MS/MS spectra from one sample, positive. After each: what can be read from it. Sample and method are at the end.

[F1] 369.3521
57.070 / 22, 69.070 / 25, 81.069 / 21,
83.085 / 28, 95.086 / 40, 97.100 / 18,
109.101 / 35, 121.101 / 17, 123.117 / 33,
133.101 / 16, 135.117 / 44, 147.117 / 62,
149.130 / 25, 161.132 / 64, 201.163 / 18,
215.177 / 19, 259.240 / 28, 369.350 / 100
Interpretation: Ion formula C27H45+; adduct and structure open.
Fragment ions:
57.070 = C4H9+
69.070 = C5H9+
81.069 = C6H9+
83.085 = C6H11+
95.086 = C7H11+
97.100 = C7H13+
109.101 = C8H13+
121.101 = C9H13+
123.117 = C9H15+
133.101 = C10H13+
135.117 = C10H15+
147.117 = C11H15+
161.132 = C12H17+
201.163 = C15H21+ (C12H24 lost)
369.350 = C27H45+ precursor

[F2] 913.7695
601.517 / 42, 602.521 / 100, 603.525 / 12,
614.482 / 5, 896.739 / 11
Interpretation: Unassigned.

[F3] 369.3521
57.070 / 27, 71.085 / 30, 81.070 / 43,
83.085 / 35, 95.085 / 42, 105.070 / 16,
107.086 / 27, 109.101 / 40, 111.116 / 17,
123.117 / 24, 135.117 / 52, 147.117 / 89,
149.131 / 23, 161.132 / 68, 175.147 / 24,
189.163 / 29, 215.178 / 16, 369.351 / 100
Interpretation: Ion formula C27H45+; adduct and structure open.
Fragment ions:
57.070 = C4H9+
71.085 = C5H11+
81.070 = C6H9+
83.085 = C6H11+
95.085 = C7H11+
105.070 = C8H9+
107.086 = C8H11+
109.101 = C8H13+
111.116 = C8H15+
123.117 = C9H15+
135.117 = C10H15+
147.117 = C11H15+
161.132 = C12H17+
175.147 = C13H19+ (C14H26 lost)
189.163 = C14H21+ (C13H24 lost)
215.178 = C16H23+ (C11H22 lost)
369.351 = C27H45+ precursor

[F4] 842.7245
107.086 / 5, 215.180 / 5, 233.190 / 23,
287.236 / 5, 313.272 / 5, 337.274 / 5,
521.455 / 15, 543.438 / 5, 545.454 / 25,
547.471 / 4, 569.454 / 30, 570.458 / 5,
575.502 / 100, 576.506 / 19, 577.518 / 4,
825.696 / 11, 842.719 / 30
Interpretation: triacylglycerol; TG 50:5; C53H92O6; [M+NH4]+.
Fragment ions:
107.086 = C8H11+
233.190 = C16H25O+
287.236 = C20H31O+
337.274 = C21H37O3+
521.455 = C33H61O4+
545.454 = C35H61O4+
547.471 = C35H63O4+
569.454 = C37H61O4+
575.502 = C37H67O4+
577.518 = C37H69O4+
825.696 = C53H93O6+ (NH3 lost)
842.719 = C53H96NO6+ precursor

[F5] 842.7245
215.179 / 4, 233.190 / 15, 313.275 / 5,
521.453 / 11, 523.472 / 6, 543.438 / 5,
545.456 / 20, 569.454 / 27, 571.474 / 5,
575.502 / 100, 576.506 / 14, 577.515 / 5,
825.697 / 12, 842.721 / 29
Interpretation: Level 3: TG 50:5 | C53H92O6 | [M+NH4]+. Sum composition; the individual chains are not resolved.
Fragment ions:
215.179 = C16H23+
233.190 = C16H25O+
313.275 = C19H37O3+
523.472 = C33H63O4+
543.438 = C35H59O4+
545.456 = C35H61O4+
569.454 = C37H61O4+
571.474 = C37H63O4+
575.502 = C37H67O4+
825.697 = C53H93O6+ (NH3 lost)
842.721 = C53H96NO6+ precursor

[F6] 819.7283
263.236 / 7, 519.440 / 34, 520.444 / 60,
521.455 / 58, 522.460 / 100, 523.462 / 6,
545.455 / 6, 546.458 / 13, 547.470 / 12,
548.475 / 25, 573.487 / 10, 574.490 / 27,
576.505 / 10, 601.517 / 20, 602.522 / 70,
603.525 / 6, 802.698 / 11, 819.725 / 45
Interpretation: Unknown.

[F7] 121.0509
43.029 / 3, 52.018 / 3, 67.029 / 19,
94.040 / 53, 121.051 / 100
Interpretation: Putatively Purine (C5H4N4, [M+H]+): c1ncc2nc[nH]c2n1.
Fragment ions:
52.018 = C3H2N+ (C2H3N3 lost)
67.029 = C3H3N2+ (C2H2N2 lost)
94.040 = C4H4N3+ (HCN lost)
121.051 = C5H5N4+ precursor

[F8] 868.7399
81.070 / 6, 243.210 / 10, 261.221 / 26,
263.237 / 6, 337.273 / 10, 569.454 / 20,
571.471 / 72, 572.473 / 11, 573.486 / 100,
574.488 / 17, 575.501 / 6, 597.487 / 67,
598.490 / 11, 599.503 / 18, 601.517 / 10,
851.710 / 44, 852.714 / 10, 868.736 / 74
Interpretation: [M+NH4]+ of TG 52:6, C55H94O6 (rule-based lipid annotation).
Fragment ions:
81.070 = C6H9+
243.210 = C18H27+
261.221 = C18H29O+
263.237 = C18H31O+
337.273 = C21H37O3+
569.454 = C37H61O4+
571.471 = C37H63O4+
573.486 = C37H65O4+
575.501 = C37H67O4+
597.487 = C39H65O4+
599.503 = C39H67O4+
601.517 = C39H69O4+
851.710 = C55H95O6+ (NH3 lost)
868.736 = C55H98NO6+ precursor

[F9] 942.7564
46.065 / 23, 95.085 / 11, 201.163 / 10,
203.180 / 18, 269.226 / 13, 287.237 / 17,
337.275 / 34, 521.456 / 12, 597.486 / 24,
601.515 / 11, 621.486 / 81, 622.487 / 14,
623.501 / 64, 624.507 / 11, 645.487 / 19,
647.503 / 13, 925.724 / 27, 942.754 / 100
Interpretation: Ion formula C61H100NO6+; adduct and structure open.
Fragment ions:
95.085 = C7H11+
201.163 = C15H21+
203.180 = C15H23+
269.226 = C20H29+
287.237 = C20H31O+
337.275 = C21H37O3+
521.456 = C33H61O4+
597.486 = C39H65O4+
621.486 = C41H65O4+
623.501 = C41H67O4+
645.487 = C43H65O4+
647.503 = C43H67O4+
925.724 = C61H97O6+ (NH3 lost)
942.754 = C61H100NO6+ precursor

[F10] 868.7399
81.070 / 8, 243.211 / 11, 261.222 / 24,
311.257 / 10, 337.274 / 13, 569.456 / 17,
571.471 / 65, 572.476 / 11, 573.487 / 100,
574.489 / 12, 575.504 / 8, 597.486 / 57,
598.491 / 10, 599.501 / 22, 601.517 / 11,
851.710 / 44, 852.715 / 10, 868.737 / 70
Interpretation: triacylglycerol; TG 52:6; C55H94O6; [M+NH4]+.
Fragment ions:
81.070 = C6H9+
243.211 = C18H27+
261.222 = C18H29O+
311.257 = C19H35O3+
337.274 = C21H37O3+
569.456 = C37H61O4+
571.471 = C37H63O4+
573.487 = C37H65O4+
575.504 = C37H67O4+
597.486 = C39H65O4+
599.501 = C39H67O4+
601.517 = C39H69O4+
851.710 = C55H95O6+ (NH3 lost)
868.737 = C55H98NO6+ precursor

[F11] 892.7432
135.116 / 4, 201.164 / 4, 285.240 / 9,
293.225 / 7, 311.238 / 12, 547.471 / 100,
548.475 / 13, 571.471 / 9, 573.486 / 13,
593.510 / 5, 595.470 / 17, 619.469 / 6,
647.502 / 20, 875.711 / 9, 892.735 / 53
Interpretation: Level 3: TG 54:8 | C57H94O6 | [M+NH4]+. Only the total of carbons and double bonds is known.
Fragment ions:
201.164 = C15H21+
293.225 = C22H29+
547.471 = C35H63O4+
571.471 = C37H63O4+
573.486 = C37H65O4+
595.470 = C39H63O4+
619.469 = C41H63O4+
647.502 = C43H67O4+
875.711 = C57H95O6+ (NH3 lost)
892.735 = C57H98NO6+ precursor

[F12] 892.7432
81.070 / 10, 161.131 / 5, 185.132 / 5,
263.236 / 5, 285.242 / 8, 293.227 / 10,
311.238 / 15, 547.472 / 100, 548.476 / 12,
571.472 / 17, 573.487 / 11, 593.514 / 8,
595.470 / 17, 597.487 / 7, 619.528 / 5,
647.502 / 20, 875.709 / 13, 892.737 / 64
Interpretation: Level 3: TG 54:8 | C57H94O6 | [M+NH4]+.
Fragment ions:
81.070 = C6H9+
161.131 = C12H17+
185.132 = C14H17+
263.236 = C18H31O+
285.242 = C17H33O3+
293.227 = C22H29+
311.238 = C22H31O+
547.472 = C35H63O4+
571.472 = C37H63O4+
573.487 = C37H65O4+
593.514 = C37H69O5+
595.470 = C39H63O4+
597.487 = C39H65O4+
619.528 = C39H71O5+
647.502 = C43H67O4+
875.709 = C57H95O6+ (NH3 lost)
892.737 = C57H98NO6+ precursor

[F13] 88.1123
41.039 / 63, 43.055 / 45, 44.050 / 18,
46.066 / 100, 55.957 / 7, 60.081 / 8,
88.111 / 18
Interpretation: Tentative composition C5H14N+. Class: Organonitrogen compounds.
Fragment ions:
41.039 = C3H5+ (C2H9N lost)
43.055 = C3H7+ (C2H7N lost)
44.050 = C2H6N+ (C3H8 lost)
46.066 = C2H8N+ (C3H6 lost)
60.081 = C3H10N+ (C2H4 lost)
88.111 = C5H14N+ precursor

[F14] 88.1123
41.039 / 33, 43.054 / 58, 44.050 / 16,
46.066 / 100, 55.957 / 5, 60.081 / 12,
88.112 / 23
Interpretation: Likely formula C5H13N ([M+H]+, ion C5H14N+).
Fragment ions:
41.039 = C3H5+ (C2H9N lost)
43.054 = C3H7+ (C2H7N lost)
44.050 = C2H6N+ (C3H8 lost)
46.066 = C2H8N+ (C3H6 lost)
60.081 = C3H10N+ (C2H4 lost)
88.112 = C5H14N+ precursor
Ranked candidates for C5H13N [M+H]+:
N-ethylpropan-1-amine, CCCNCC, p=0.16
N,N-dimethylpropan-1-amine, CCCN(C)C, p=0.08
N-ethylpropan-2-amine, CCNC(C)C, p=0.04
methanidyl-methyl-propan-2-ylazanium, [CH2-][NH+](C)C(C)C, p=0.03
none of these, p=0.69

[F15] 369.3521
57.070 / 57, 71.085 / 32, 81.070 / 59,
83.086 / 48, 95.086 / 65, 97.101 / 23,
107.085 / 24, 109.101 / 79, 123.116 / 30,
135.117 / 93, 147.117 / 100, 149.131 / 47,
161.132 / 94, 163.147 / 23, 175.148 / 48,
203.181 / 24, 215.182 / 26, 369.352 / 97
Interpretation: Ion formula C27H45+; adduct and structure open.
Fragment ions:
57.070 = C4H9+
71.085 = C5H11+
81.070 = C6H9+
83.086 = C6H11+
95.086 = C7H11+
97.101 = C7H13+
107.085 = C8H11+
109.101 = C8H13+
123.116 = C9H15+
135.117 = C10H15+
147.117 = C11H15+
149.131 = C11H17+
161.132 = C12H17+
175.148 = C13H19+ (C14H26 lost)
369.352 = C27H45+ precursor

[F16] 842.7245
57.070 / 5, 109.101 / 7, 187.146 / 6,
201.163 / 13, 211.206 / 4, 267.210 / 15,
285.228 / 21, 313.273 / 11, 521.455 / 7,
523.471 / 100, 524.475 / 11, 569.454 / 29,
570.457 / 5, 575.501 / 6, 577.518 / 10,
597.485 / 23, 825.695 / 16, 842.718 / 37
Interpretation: triacylglycerol; TG 50:5; C53H92O6; [M+NH4]+.
Fragment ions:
57.070 = C4H9+
109.101 = C8H13+
201.163 = C15H21+
211.206 = C14H27O+
267.210 = C20H27+
313.273 = C19H37O3+
521.455 = C33H61O4+
523.471 = C33H63O4+
569.454 = C37H61O4+
575.501 = C37H67O4+
577.518 = C37H69O4+
597.485 = C39H65O4+
825.695 = C53H93O6+ (NH3 lost)
842.718 = C53H96NO6+ precursor

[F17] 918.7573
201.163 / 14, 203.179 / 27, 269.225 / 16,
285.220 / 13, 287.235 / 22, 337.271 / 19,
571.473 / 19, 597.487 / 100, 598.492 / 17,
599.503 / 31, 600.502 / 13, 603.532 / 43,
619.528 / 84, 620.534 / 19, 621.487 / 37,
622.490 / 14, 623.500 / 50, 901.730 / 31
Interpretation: Lipid: TG 56:9 (C59H96O6, [M+NH4]+).
Fragment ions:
201.163 = C15H21+
203.179 = C15H23+
269.225 = C20H29+
571.473 = C37H63O4+
597.487 = C39H65O4+
599.503 = C39H67O4+
603.532 = C39H71O4+
619.528 = C39H71O5+
621.487 = C41H65O4+
623.500 = C41H67O4+
901.730 = C59H97O6+ (NH3 lost)

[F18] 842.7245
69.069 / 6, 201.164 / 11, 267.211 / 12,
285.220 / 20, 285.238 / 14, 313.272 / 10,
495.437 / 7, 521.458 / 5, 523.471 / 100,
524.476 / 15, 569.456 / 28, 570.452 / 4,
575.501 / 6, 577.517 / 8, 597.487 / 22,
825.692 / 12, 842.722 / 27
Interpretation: triacylglycerol; TG 50:5; C53H92O6; [M+NH4]+. Only the total of carbons and double bonds is known.
Fragment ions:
69.069 = C5H9+
201.164 = C15H21+
267.211 = C20H27+
285.220 = C20H29O+
313.272 = C19H37O3+
523.471 = C33H63O4+
569.456 = C37H61O4+
570.452 = C36H60NO4+
575.501 = C37H67O4+
577.517 = C37H69O4+
597.487 = C39H65O4+
825.692 = C53H93O6+ (NH3 lost)
842.722 = C53H96NO6+ precursor

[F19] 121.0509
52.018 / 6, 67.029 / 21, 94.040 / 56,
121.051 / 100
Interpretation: Purine, C5H4N4, [M+H]+, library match (level 2). SMILES c1ncc2nc[nH]c2n1.
Fragment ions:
52.018 = C3H2N+ (C2H3N3 lost)
67.029 = C3H3N2+ (C2H2N2 lost)
94.040 = C4H4N3+ (HCN lost)
121.051 = C5H5N4+ precursor

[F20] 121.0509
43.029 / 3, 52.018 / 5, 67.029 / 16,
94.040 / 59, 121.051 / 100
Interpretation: Neutral formula C5H4N4 ([M+H]+); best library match Purine, SMILES c1ncc2nc[nH]c2n1.
Fragment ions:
52.018 = C3H2N+ (C2H3N3 lost)
67.029 = C3H3N2+ (C2H2N2 lost)
94.040 = C4H4N3+ (HCN lost)
121.051 = C5H5N4+ precursor

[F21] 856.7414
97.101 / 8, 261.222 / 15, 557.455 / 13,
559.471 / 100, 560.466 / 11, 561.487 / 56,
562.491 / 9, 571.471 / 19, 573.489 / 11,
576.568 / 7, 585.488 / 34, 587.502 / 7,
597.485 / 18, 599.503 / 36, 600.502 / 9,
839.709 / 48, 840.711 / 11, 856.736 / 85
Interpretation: [M+NH4]+ of TG 51:5, C54H94O6 (rule-based lipid annotation).
Fragment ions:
97.101 = C7H13+
261.222 = C18H29O+
557.455 = C36H61O4+
559.471 = C36H63O4+
560.466 = C35H62NO4+
561.487 = C36H65O4+
571.471 = C37H63O4+
573.489 = C37H65O4+
576.568 = C38H74NO2+
585.488 = C38H65O4+
587.502 = C38H67O4+
597.485 = C39H65O4+
599.503 = C39H67O4+
839.709 = C54H95O6+ (NH3 lost)
856.736 = C54H98NO6+ precursor

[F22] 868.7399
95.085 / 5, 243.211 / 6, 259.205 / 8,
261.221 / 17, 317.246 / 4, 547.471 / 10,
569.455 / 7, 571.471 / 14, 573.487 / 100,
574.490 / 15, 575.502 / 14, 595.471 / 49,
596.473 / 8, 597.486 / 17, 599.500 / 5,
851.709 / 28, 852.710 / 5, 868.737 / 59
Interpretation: triacylglycerol; TG 52:6; C55H94O6; [M+NH4]+.
Fragment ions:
95.085 = C7H11+
243.211 = C18H27+
259.205 = C18H27O+
261.221 = C18H29O+
317.246 = C21H33O2+
547.471 = C35H63O4+
569.455 = C37H61O4+
571.471 = C37H63O4+
573.487 = C37H65O4+
575.502 = C37H67O4+
595.471 = C39H63O4+
597.486 = C39H65O4+
599.500 = C39H67O4+
851.709 = C55H95O6+ (NH3 lost)
868.737 = C55H98NO6+ precursor

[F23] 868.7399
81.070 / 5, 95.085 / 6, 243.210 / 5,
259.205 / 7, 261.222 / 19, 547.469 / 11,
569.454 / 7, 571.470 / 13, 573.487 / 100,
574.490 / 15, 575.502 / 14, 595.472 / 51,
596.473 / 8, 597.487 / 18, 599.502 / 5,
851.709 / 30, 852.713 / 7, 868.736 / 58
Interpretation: [M+NH4]+ of TG 52:6, C55H94O6 (rule-based lipid annotation).
Fragment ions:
81.070 = C6H9+
95.085 = C7H11+
243.210 = C18H27+
259.205 = C18H27O+
261.222 = C18H29O+
547.469 = C35H63O4+
569.454 = C37H61O4+
571.470 = C37H63O4+
573.487 = C37H65O4+
575.502 = C37H67O4+
595.472 = C39H63O4+
597.487 = C39H65O4+
599.502 = C39H67O4+
851.709 = C55H95O6+ (NH3 lost)
868.736 = C55H98NO6+ precursor

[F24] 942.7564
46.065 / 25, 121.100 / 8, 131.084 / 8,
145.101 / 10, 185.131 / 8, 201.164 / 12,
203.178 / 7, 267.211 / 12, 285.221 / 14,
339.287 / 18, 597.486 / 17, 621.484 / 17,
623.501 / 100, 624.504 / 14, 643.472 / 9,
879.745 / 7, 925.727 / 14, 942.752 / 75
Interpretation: Ion formula C61H100NO6+; adduct and structure open.
Fragment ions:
121.100 = C9H13+
131.084 = C10H11+
145.101 = C11H13+
185.131 = C14H17+
201.164 = C15H21+
267.211 = C20H27+
285.221 = C20H29O+
597.486 = C39H65O4+
623.501 = C41H67O4+
643.472 = C43H63O4+
925.727 = C61H97O6+ (NH3 lost)
942.752 = C61H100NO6+ precursor

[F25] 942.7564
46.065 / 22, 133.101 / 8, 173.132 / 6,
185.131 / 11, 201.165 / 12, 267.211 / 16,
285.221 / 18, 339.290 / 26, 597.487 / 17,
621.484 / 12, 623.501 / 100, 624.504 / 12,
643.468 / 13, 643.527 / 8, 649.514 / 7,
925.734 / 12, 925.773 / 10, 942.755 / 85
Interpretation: Ion formula C61H100NO6+; adduct and structure open.
Fragment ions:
133.101 = C10H13+
173.132 = C13H17+
267.211 = C20H27+
285.221 = C20H29O+
339.290 = C21H39O3+
597.487 = C39H65O4+
621.484 = C41H65O4+
623.501 = C41H67O4+
643.527 = C41H71O5+
942.755 = C61H100NO6+ precursor

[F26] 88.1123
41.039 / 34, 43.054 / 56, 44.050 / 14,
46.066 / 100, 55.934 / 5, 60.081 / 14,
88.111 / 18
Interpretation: Tentative composition C5H14N+.
Fragment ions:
41.039 = C3H5+ (C2H9N lost)
43.054 = C3H7+ (C2H7N lost)
44.050 = C2H6N+ (C3H8 lost)
46.066 = C2H8N+ (C3H6 lost)
60.081 = C3H10N+ (C2H4 lost)
88.111 = C5H14N+ precursor

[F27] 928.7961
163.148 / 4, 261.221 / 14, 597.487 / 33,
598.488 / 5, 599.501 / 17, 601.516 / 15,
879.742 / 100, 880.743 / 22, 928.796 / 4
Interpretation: Level 4: C58H102O7 | [M+NH4]+.
Fragment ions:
163.148 = C12H19+
261.221 = C18H29O+
597.487 = C39H65O4+
599.501 = C39H67O4+
601.516 = C39H69O4+
879.742 = C57H99O6+ (CH7NO lost)
928.796 = C58H106NO7+ precursor

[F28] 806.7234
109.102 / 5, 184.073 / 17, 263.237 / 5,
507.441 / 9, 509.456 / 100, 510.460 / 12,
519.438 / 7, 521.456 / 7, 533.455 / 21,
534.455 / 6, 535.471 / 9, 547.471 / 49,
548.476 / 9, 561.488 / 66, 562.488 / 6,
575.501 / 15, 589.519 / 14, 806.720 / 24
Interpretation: [M+NH4]+ of TG 47:2, C50H92O6 (rule-based lipid annotation).
Fragment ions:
109.102 = C8H13+
263.237 = C18H31O+
507.441 = C32H59O4+
509.456 = C32H61O4+
519.438 = C33H59O4+
521.456 = C33H61O4+
533.455 = C34H61O4+
535.471 = C34H63O4+
547.471 = C35H63O4+
561.488 = C36H65O4+
575.501 = C37H67O4+
589.519 = C38H69O4+
806.720 = C50H96NO6+ precursor

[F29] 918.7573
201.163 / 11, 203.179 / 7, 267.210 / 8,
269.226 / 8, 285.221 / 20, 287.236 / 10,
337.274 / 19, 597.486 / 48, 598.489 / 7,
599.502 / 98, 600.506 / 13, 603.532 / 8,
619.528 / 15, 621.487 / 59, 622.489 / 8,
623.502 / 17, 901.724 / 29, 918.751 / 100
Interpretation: triacylglycerol; TG 56:9; C59H96O6; [M+NH4]+.
Fragment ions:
201.163 = C15H21+
203.179 = C15H23+
267.210 = C20H27+
269.226 = C20H29+
285.221 = C20H29O+
287.236 = C20H31O+
337.274 = C21H37O3+
597.486 = C39H65O4+
599.502 = C39H67O4+
603.532 = C39H71O4+
619.528 = C39H71O5+
621.487 = C41H65O4+
623.502 = C41H67O4+
901.724 = C59H97O6+ (NH3 lost)
918.751 = C59H100NO6+ precursor

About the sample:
Organism: Homo sapiens
Instrument: 6545 Q-TOF LC/MS
Dose: 10 uL injection
Dataset: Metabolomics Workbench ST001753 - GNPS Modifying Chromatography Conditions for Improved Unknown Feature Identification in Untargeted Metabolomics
